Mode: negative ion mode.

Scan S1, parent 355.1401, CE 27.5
{"peak_list": [[59.0137,2],[71.0139,16,"C3H3O2-"],[85.0297,1],[115.0037,8,"C4H3O4-"],[133.0139,1],[171.1027,3],[177.1297,1],[195.1392,100,"C12H19O2-"],[196.1426,6],[239.1291,21,"C13H19O4-"],[240.1327,2],[327.2182,1]]}
Annotation: C17H23O8-; most likely C17H24O8 as [M-H]-. No structure assigned.

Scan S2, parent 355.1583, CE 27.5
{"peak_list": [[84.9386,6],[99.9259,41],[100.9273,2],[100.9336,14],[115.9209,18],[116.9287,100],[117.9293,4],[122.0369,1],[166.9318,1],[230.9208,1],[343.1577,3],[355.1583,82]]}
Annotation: No annotation.

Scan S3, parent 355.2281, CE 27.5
{"peak_list": [[122.0375,7],[135.0453,23,"C8H7O2-"],[149.0973,7,"C10H13O-"],[161.0976,8,"C11H13O-"],[163.1130,45,"C11H15O-"],[164.0844,13,"C10H12O2-•"],[177.0923,60,"C11H13O2-"],[178.0999,19,"C11H14O2-•"],[179.1079,100,"C11H15O2-"],[180.1116,6],[191.1078,10,"C12H15O2-"],[298.1577,46,"C19H22O3-•"],[299.1610,4],[337.2177,39,"C23H29O2- loss of H2O"],[338.2213,5],[340.2045,69,"C22H28O3-•"],[341.2078,8],[355.2281,77,"C23H31O3- (precursor)"]]}
Annotation: C23H31O3-; most likely C23H32O3 as [M-H]-. No structure assigned.

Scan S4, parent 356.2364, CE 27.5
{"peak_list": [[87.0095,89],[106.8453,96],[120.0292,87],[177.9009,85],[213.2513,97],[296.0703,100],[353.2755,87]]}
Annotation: Not annotated.

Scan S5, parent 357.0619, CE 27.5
{"peak_list": [[121.0297,100,"C7H5O2-"],[122.0330,4],[165.0196,1],[180.0578,1],[181.0661,7,"C13H9O-"],[225.0560,6,"C14H9O3-"],[313.0718,8,"C17H13O6- loss of CO2"],[357.0617,30,"C18H13O8- (precursor)"]]}
Annotation: C18H13O8-; most likely C18H14O8 as [M-H]-. No structure assigned.
Candidates for C18H14O8 [M-H]-, with the chance of each: 4-[2-(4-carboxybenzoyl)oxyethoxycarbonyl]benzoic acid, O=C(O)c1ccc(C(=O)OCCOC(=O)c2ccc(C(=O)O)cc2)cc1, p=0.30; 3-[2-(3-carboxybenzoyl)oxyethoxycarbonyl]benzoic acid, O=C(O)c1cccc(C(=O)OCCOC(=O)c2cccc(C(=O)O)c2)c1, p=0.05; none of these, p=0.65

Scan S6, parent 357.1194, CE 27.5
{"peak_list": [[59.0139,57,"C2H3O2-"],[71.0139,28,"C3H3O2-"],[73.0296,8,"C3H5O2-"],[85.0297,5,"C4H5O2-"],[89.0245,34,"C3H5O3-"],[101.0246,21,"C4H5O3-"],[113.0246,12,"C5H5O3-"],[119.0351,16,"C4H7O4-"],[121.0662,15,"C8H9O-"],[133.0661,100,"C9H9O-"],[134.0696,4],[149.0613,6,"C9H9O2-"],[151.0766,33,"C9H11O2-"],[177.0559,30,"C10H9O3-"],[179.0563,8,"C6H11O6-"],[195.0662,4,"C10H11O4-"],[313.1298,5],[357.1205,18,"C16H21O9- (precursor)"]]}
Annotation: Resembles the [M-H]- spectrum of Shanzhiside (CC1(O)CC(O)C2C(C(=O)O)=COC(OC3OC(CO)C(O)C(O)C3O)C21, m/z 391.1246); the precursor differs by -H2O2. Formula C16H22O9, [M-H]-. The scaffold is a hypothesis.

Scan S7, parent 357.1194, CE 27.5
{"peak_list": [[59.0138,6,"C2H3O2-"],[71.0138,4],[73.0294,3],[87.0087,2],[89.0246,2],[101.0247,2],[107.0503,10,"C7H7O-"],[113.0244,1],[121.0660,5,"C8H9O-"],[133.0661,100,"C9H9O-"],[134.0696,5],[135.0453,3],[149.0609,18,"C9H9O2-"],[151.0766,23,"C9H11O2-"],[177.0558,33,"C10H9O3-"],[178.0594,2],[195.0664,21,"C10H11O4-"],[357.1192,9,"C16H21O9- (precursor)"]]}
Annotation: C16H21O9-; most likely C16H22O9 as [M-H]-. No structure assigned.

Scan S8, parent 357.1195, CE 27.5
{"peak_list": [[59.0139,5,"C2H3O2-"],[71.0138,3],[87.0089,8,"C3H3O3-"],[89.0245,1],[101.0247,1],[107.0504,46,"C7H7O-"],[133.0661,74,"C9H9O-"],[134.0695,4],[135.0453,11,"C8H7O2-"],[149.0609,72,"C9H9O2-"],[150.0649,3],[151.0766,100,"C9H11O2-"],[152.0802,5],[153.0562,3],[177.0557,23,"C10H9O3-"],[195.0663,81,"C10H11O4-"],[196.0695,4],[357.1191,52,"C16H21O9- (precursor)"]]}
Annotation: C16H21O9- fits the precursor and fragments; [M-H]- of C16H22O9. Structure not assigned.

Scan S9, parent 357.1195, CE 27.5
{"peak_list": [[59.0137,2],[71.0137,1],[73.0293,2],[87.0088,11],[101.0244,2],[107.0503,37],[108.0535,2],[133.0661,80],[134.0693,4],[135.0454,9],[149.0609,59,"C9H9O2-"],[150.0644,2],[151.0766,79,"C9H11O2-"],[152.0795,3],[177.0559,25,"C10H9O3-"],[195.0664,100,"C10H11O4-"],[196.0698,5],[357.1194,43,"C16H21O9- (precursor)"]]}
Annotation: Tentative: 3-[4-methoxy-2-[(2S,3R,4S,5S,6R)-3,4,5-trihydroxy-6-(hydroxymethyl)oxan-2-yl]oxyphenyl]propanoic acid (C16H22O9, [M-H]-), COc1ccc(CCC(=O)O)c(OC2OC(CO)C(O)C(O)C2O)c1, or a close isomer.

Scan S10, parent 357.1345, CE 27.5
{"peak_list": [[93.0348,2],[108.0220,2],[109.0296,1],[121.0297,9,"C7H5O2- (*c1ccc(O)c(OC)c1)"],[122.0377,5],[134.0378,1],[136.0168,80,"C7H4O3-•"],[137.0219,3],[151.0402,100,"C8H7O3-"],[152.0436,4],[160.0530,1],[162.0325,2],[163.0402,1,"C9H7O3-"],[175.0762,1],[177.0564,1,"C10H9O3-"],[311.1284,1],[342.1109,4],[357.1347,18,"C20H21O6- (precursor)"]]}
Annotation: [M-H]- of pinoresinol (C20H22O6); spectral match. COc1cc(C2OCC3C(c4ccc(O)c(OC)c4)OCC23)ccc1O.

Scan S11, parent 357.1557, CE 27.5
{"peak_list": [[59.0138,100,"C2H3O2-"],[71.0138,17,"C3H3O2-"],[73.0296,5,"C3H5O2-"],[85.0295,13,"C4H5O2-"],[89.0246,9,"C3H5O3-"],[93.0348,3],[101.0243,10,"C4H5O3-"],[113.0245,6,"C5H5O3-"],[115.0037,5,"C4H3O4-"],[119.0350,4,"C4H7O4-"],[133.0149,3],[153.0926,3],[173.0456,11,"C7H9O5-"],[183.1028,2],[197.1185,10,"C11H17O3-"],[241.1080,11,"C12H17O5-"],[297.1351,3],[315.1453,18,"C15H23O7- loss of C2H2O"]]}
Annotation: C17H25O8-; most likely C17H26O8 as [M-H]-. No structure assigned.

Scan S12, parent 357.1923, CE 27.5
{"peak_list": [[55.0189,2],[59.0138,79,"C2H3O2-"],[71.0139,23,"C3H3O2-"],[73.0295,79,"C3H5O2-"],[83.0140,5,"C4H3O2-"],[85.0295,8,"C4H5O2-"],[87.0088,7,"C3H3O3-"],[89.0245,10,"C3H5O3-"],[101.0246,33,"C4H5O3-"],[113.0245,3],[119.0351,10,"C4H7O4-"],[121.0295,13,"C7H5O2-"],[161.0457,83,"C6H9O5-"],[162.0494,3],[181.0662,5,"C13H9O-"],[225.0557,5],[315.1815,100,"C16H27O6- loss of C2H2O"],[316.1851,8]]}
Annotation: C18H29O7-; most likely C18H30O7 as [M-H]-. No structure assigned.

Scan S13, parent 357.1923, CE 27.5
{"peak_list": [[55.0189,2],[59.0138,79,"C2H3O2-"],[71.0139,23,"C3H3O2-"],[73.0295,79,"C3H5O2-"],[83.0140,5,"C4H3O2-"],[85.0295,8,"C4H5O2-"],[87.0088,7,"C3H3O3-"],[89.0245,10,"C3H5O3-"],[101.0246,33,"C4H5O3-"],[113.0245,3],[119.0351,10,"C4H7O4-"],[121.0295,13,"C7H5O2-"],[161.0457,83,"C6H9O5-"],[162.0494,3],[181.0662,5,"C13H9O-"],[225.0557,5],[315.1815,100,"C16H27O6- loss of C2H2O"],[316.1851,8]]}
Annotation: C18H29O7-; most likely C18H30O7 as [M-H]-. No structure assigned.

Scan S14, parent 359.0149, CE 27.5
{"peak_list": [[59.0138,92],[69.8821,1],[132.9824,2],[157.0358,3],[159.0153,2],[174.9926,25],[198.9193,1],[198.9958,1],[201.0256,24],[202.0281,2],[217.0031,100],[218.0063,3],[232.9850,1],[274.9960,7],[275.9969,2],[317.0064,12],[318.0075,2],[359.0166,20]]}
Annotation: No annotation.

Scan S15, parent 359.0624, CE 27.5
{"peak_list": [[57.0345,11,"C3H5O-"],[59.0138,46,"C2H3O2-"],[71.0139,19,"C3H3O2-"],[85.0296,100,"C4H5O2-"],[89.0245,12,"C3H5O3-"],[101.0246,10,"C4H5O3-"],[111.0091,5,"C5H3O3-"],[113.0246,7,"C5H5O3-"],[123.0090,12],[129.0197,9,"C5H5O4-"],[138.0323,14,"C7H6O3-•"],[147.0302,12,"C5H7O5-"],[153.0559,9,"C8H9O3-"],[182.0223,14,"C8H6O5-•"],[191.0201,19,"C6H7O7-"],[197.0457,43,"C9H9O5-"],[209.0303,15,"C6H9O8-"],[239.0565,15,"C11H11O6-"]]}
Annotation: C14H15O11-; most likely C14H16O11 as [M-H]-. No structure assigned.
Candidates for C14H16O11 [M-H]-, with the chance of each: COc1cc(C(=O)OC(C(=O)O)C(O)C(O)C(O)C(=O)O)ccc1O (in silico), p=0.19; none of these, p=0.81

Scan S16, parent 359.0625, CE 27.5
{"peak_list": [[55.0187,3],[57.0345,12,"C3H5O-"],[59.0139,14,"C2H3O2-"],[71.0139,9,"C3H3O2-"],[75.0088,3],[83.0139,2],[85.0296,100,"C4H5O2-"],[86.0331,3],[89.0246,4],[101.0247,3],[111.0089,5,"C5H3O3-"],[123.0452,2],[129.0194,9,"C5H5O4-"],[147.0302,13,"C5H7O5-"],[167.0351,3],[191.0199,24,"C6H7O7-"],[209.0303,14,"C6H9O8-"],[359.0605,2,"C14H15O11- (precursor)"]]}
Annotation: C14H15O11-; most likely C14H16O11 as [M-H]-. No structure assigned.
Candidates for C14H16O11 [M-H]-, with the chance of each: COc1cc(C(=O)OC(C(=O)O)C(O)C(O)C(O)C(=O)O)ccc1O (in silico), p=0.19; none of these, p=0.81

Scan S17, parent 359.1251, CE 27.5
{"peak_list": [[59.0138,9,"C2H3O2-"],[85.0295,4,"C4H5O2-"],[121.0536,5],[122.0614,6,"C7H8NO-"],[124.0770,11,"C7H10NO-"],[146.0614,19,"C9H8NO-"],[148.0771,11,"C9H10NO-"],[150.0926,13,"C9H12NO-"],[215.1190,13,"C13H15N2O-"],[227.0831,3],[241.0984,7,"C14H13N2O2-"],[243.1138,35,"C14H15N2O2-"],[243.1494,6],[271.1456,13,"C16H19N2O2- loss of C2O4"],[287.1404,9,"C16H19N2O3- loss of C2O3"],[315.1352,100,"C17H19N2O4- loss of CO2"],[316.1379,12],[359.1249,32,"C18H19N2O6- (precursor)"]]}
Annotation: C18H19N2O6-; most likely C18H20N2O6 as [M-H]-. No structure assigned. Class: Tetrapyrroles and derivatives.
Candidates for C18H20N2O6 [M-H]-, with the chance of each: CC1=C(CCC(=O)O)C(=Cc2[nH]c(C=O)c(C)c2CCC(=O)O)NC1=O (in silico), p=0.12; none of these, p=0.88

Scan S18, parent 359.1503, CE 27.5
{"peak_list": [[93.0347,21,"C6H5O-"],[121.0660,11,"C8H9O-"],[123.0456,8,"C7H7O2-"],[123.0817,7,"C8H11O-"],[151.0765,11,"C9H11O2-"],[160.0526,9],[175.0765,34,"C11H11O2-"],[178.0636,43,"C10H10O3-•"],[191.0712,15,"C11H11O3-"],[193.0870,29,"C11H13O3-"],[205.0872,11,"C12H13O3-"],[231.1030,9,"C14H15O3-"],[245.1174,10],[285.1130,8,"C17H17O4- loss of C3H6O2"],[300.1366,17,"C18H20O4-•"],[315.1603,100,"C19H23O4- loss of CO2"],[316.1632,10],[359.1499,27,"C20H23O6- (precursor)"]]}
Annotation: C20H23O6-; most likely C20H24O6 as [M-H]-. No structure assigned.

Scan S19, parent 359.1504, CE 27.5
{"peak_list": [[69.0347,6,"C4H5O-"],[121.0661,10,"C8H9O-"],[217.0870,20,"C13H13O3-"],[218.0947,8],[231.1027,17,"C14H15O3-"],[232.1106,37,"C14H16O3-•"],[233.1163,5],[243.1028,12,"C15H15O3-"],[246.0897,13,"C14H14O4-•"],[247.1341,59,"C15H19O3-"],[248.1375,6],[256.1103,9],[271.1342,26,"C17H19O3- loss of C3H4O3"],[285.1133,9,"C17H17O4- loss of C3H6O2"],[300.1370,15,"C18H20O4-•"],[315.1602,100,"C19H23O4- loss of CO2"],[316.1639,9],[359.1502,21,"C20H23O6- (precursor)"]]}
Annotation: C20H23O6-; most likely C20H24O6 as [M-H]-. No structure assigned.
Candidates for C20H24O6 [M-H]-, with the chance of each: CC1=C(CCC2=CC(O)OC2=O)C2(C)CCCC3(C)C(=O)OC(C1=O)C32, p=0.21; CC1=C(CCC2=CC(O)OC2=O)C2(C)CCC(=O)C(C)(C)C2=C(O)C1=O (in silico), p=0.07; none of these, p=0.72

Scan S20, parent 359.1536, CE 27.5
{"peak_list": [[161.0646,1,"C7H13O2S-"],[217.0725,2,"C9H13O6-"],[261.0446,1,"C10H13O6S- loss of C7H14"],[275.0599,1,"C11H15O6S- loss of C6H12"],[277.0756,4,"C11H17O6S- loss of C6H10"],[357.1382,3],[359.1539,100,"C17H27O6S- (precursor)"]]}
Annotation: Formula only (level 4): C17H28O6S, [M-H]-.

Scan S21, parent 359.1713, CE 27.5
{"peak_list": [[55.0188,5,"C3H3O-"],[57.0346,2,"C3H5O-"],[59.0139,33,"C2H3O2-"],[71.0139,23,"C3H3O2-"],[73.0295,9,"C3H5O2-"],[83.0140,7,"C4H3O2-"],[85.0295,15,"C4H5O2-"],[86.0010,2],[89.0247,6,"C3H5O3-"],[95.0139,2,"C5H3O2-"],[99.0091,3,"C4H3O3-"],[101.0245,24,"C4H5O3-"],[113.0246,9,"C5H5O3-"],[119.0351,3,"C4H7O4-"],[161.0456,2,"C6H9O5-"],[197.1187,2,"C11H17O3-"],[243.1241,4,"C12H19O5-"],[359.1713,100,"C17H27O8- (precursor)"]]}
Annotation: C17H27O8-; most likely C17H28O8 as [M-H]-. No structure assigned.

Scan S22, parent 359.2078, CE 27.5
{"peak_list": [[57.0345,8,"C3H5O-"],[59.0138,24,"C2H3O2-"],[71.0138,7,"C3H3O2-"],[71.0502,5,"C4H7O-"],[81.0346,49,"C5H5O-"],[85.0296,35,"C4H5O2-"],[87.0453,6,"C4H7O2-"],[99.0452,100,"C5H7O2-"],[139.1130,8,"C9H15O-"],[171.1028,48,"C9H15O3-"],[181.1235,6,"C11H17O2-"],[183.1022,7,"C10H15O3-"],[201.1132,12,"C10H17O4-"],[213.1131,7,"C11H17O4-"],[243.1239,45,"C12H19O5-"],[271.1551,14,"C14H23O5- loss of C4H8O2"],[317.1970,8,"C16H29O6- loss of C2H2O"],[359.2086,6,"C18H31O7- (precursor)"]]}
Annotation: C18H31O7-; most likely C18H32O7 as [M-H]-. No structure assigned.

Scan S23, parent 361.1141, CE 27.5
{"peak_list": [[59.0138,100,"C2H3O2-"],[69.0345,7,"C4H5O-"],[71.0139,64,"C3H3O2-"],[73.0295,24,"C3H5O2-"],[85.0295,12,"C4H5O2-"],[89.0245,55,"C3H5O3-"],[97.0296,32,"C5H5O2-"],[99.0090,31,"C4H3O3-"],[101.0245,32,"C4H5O3-"],[107.0503,7],[111.0453,7,"C6H7O2-"],[113.0247,24,"C5H5O3-"],[119.0352,19,"C4H7O4-"],[125.0611,14],[135.0451,21,"C8H7O2-"],[137.0244,8,"C7H5O3-"],[153.0559,19],[181.0507,69,"C9H9O4-"]]}
Annotation: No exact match. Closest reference: Harpagide, CC1(O)CC(O)C2(O)C=COC(OC3OC(CO)C(O)C(O)C3O)C12 ([M-H]- 363.1297), shifted by -2.0157 (-H2). Ion C15H21O10-, neutral C15H22O10. Treat the relationship as a lead only.

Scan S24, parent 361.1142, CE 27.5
{"peak_list": [[59.0138,100,"C2H3O2-"],[71.0139,76,"C3H3O2-"],[73.0295,24,"C3H5O2-"],[85.0297,13,"C4H5O2-"],[89.0245,63,"C3H5O3-"],[97.0296,26,"C5H5O2-"],[99.0089,33,"C4H3O3-"],[101.0245,43,"C4H5O3-"],[107.0504,9,"C7H7O-"],[113.0246,27,"C5H5O3-"],[119.0350,25,"C4H7O4-"],[125.0610,14,"C7H9O2-"],[135.0455,20,"C8H7O2-"],[137.0243,8,"C7H5O3-"],[153.0558,19,"C8H9O3-"],[155.0352,7,"C7H7O4-"],[179.0566,8,"C6H11O6-"],[181.0507,87,"C9H9O4-"]]}
Annotation: C15H21O10-; most likely C15H22O10 as [M-H]-. No structure assigned.
Candidates for C15H22O10 [M-H]-, with the chance of each: catalpol, OCC1OC(OC2OC=CC3C(O)C4OC4(CO)C23)C(O)C(O)C1O, p=0.19; Antirrhinoside, CC12OC1C(O)C1(O)C=COC(OC3OC(CO)C(O)C(O)C3O)C12, p=0.06; none of these, p=0.75

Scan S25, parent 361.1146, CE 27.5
{"peak_list": [[59.0138,10,"C2H3O2-"],[71.0139,10,"C3H3O2-"],[73.0296,2],[83.0139,2],[85.0296,7,"C4H5O2-"],[89.0245,6,"C3H5O3-"],[101.0245,11,"C4H5O3-"],[106.0059,2],[121.0297,34,"C7H5O2-"],[123.0088,3],[138.0325,5],[142.0661,4],[153.0559,31,"C8H9O3-"],[181.0721,7,"C6H13O6-"],[182.0222,3],[183.0290,2],[197.0457,100,"C9H9O5-"],[198.0490,6]]}
Annotation: Ion formula C15H21O10-; adduct and structure open.

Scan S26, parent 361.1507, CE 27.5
{"peak_list": [[59.0138,15,"C2H3O2-"],[71.0139,9,"C3H3O2-"],[73.0294,3,"C3H5O2-"],[85.0296,3,"C4H5O2-"],[89.0245,7,"C3H5O3-"],[101.0244,2,"C4H5O3-"],[113.0245,5,"C5H5O3-"],[119.0351,2,"C4H7O4-"],[135.0817,2,"C9H11O-"],[137.0973,29,"C9H13O-"],[138.1010,1],[155.1079,100,"C9H15O2-"],[156.1112,4],[181.0874,2,"C10H13O3-"],[199.0977,73,"C10H15O4-"],[200.1009,4],[223.0974,4,"C12H15O4-"],[241.1078,2]]}
Annotation: Level 3: related to the [M-H]- ion of Deoxyloganic acid (Not validated), CC1CCC2C(C(=O)O)=COC(OC3OC(CO)C(O)C(O)C3O)C12, with +H2 (+2.0157 Da). So [M-H]- of C16H26O9. The formula is firmer than the structure.

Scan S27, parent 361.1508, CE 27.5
{"peak_list": [[57.0345,8,"C3H5O-"],[59.0139,16,"C2H3O2-"],[71.0139,32,"C3H3O2-"],[73.0296,5,"C3H5O2-"],[89.0245,8,"C3H5O3-"],[101.0245,4,"C4H5O3-"],[101.0609,43,"C5H9O2-"],[111.0453,6,"C6H7O2-"],[113.0609,4,"C6H9O2-"],[123.0452,5,"C7H7O2-"],[127.0769,5,"C7H11O2-"],[135.0818,6,"C9H11O-"],[141.0560,42,"C7H9O3-"],[171.1033,4],[181.0872,15,"C10H13O3-"],[199.0978,100,"C10H15O4-"],[200.1015,5],[361.1514,9,"C16H25O9- (precursor)"]]}
Annotation: C16H25O9-; most likely C16H26O9 as [M-H]-. No structure assigned.

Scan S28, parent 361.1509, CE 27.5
{"peak_list": [[59.0139,13,"C2H3O2-"],[71.0139,7,"C3H3O2-"],[85.0296,5,"C4H5O2-"],[89.0245,7,"C3H5O3-"],[113.0247,6,"C5H5O3-"],[137.0974,24,"C9H13O-"],[145.0535,9],[155.1079,100,"C9H15O2-"],[156.1110,5],[160.0405,13],[161.0484,11],[189.0432,19],[199.0978,78,"C10H15O4-"],[200.1012,5],[267.1145,7],[311.1042,9],[331.1306,5],[343.1295,21]]}
Annotation: C16H25O9-; most likely C16H26O9 as [M-H]-. No structure assigned.
Candidates for C16H26O9 [M-H]-, with the chance of each: CC(=CCCC(C)CC(=O)O)C(=O)OC1OC(CO)C(O)C(O)C1O (in silico), p=0.07; CC(CC=CCC(C)C(=O)OC1OC(CO)C(O)C(O)C1O)C(=O)O (in silico), p=0.03; none of these, p=0.90

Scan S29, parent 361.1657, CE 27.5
{"peak_list": [[97.0659,14,"C6H9O-"],[99.0089,10,"C4H3O3-"],[109.0296,18,"C6H5O2-"],[117.0347,9,"C8H5O-"],[145.0297,26,"C9H5O2-"],[193.0872,14,"C11H13O3-"],[201.0926,12,"C13H13O2-"],[233.1183,12,"C14H17O3-"],[261.1500,14,"C16H21O3-"],[269.0454,16],[269.1181,10,"C17H17O3- loss of C3H8O3"],[273.1860,10,"C18H25O2- loss of C2O4"],[284.1417,10,"C18H20O3-•"],[287.1286,8,"C17H19O4- loss of C3H6O2"],[299.1650,62,"C19H23O3- loss of CH2O3"],[317.1761,48,"C19H25O4- loss of CO2"],[343.1551,19,"C20H23O5- loss of H2O"],[361.1656,100,"C20H25O6- (precursor)"]]}
Annotation: Ion formula C20H25O6-; adduct and structure open.

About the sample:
Source given for the study: Leonurus japonicus
Acquired on: Q Exactive
Project: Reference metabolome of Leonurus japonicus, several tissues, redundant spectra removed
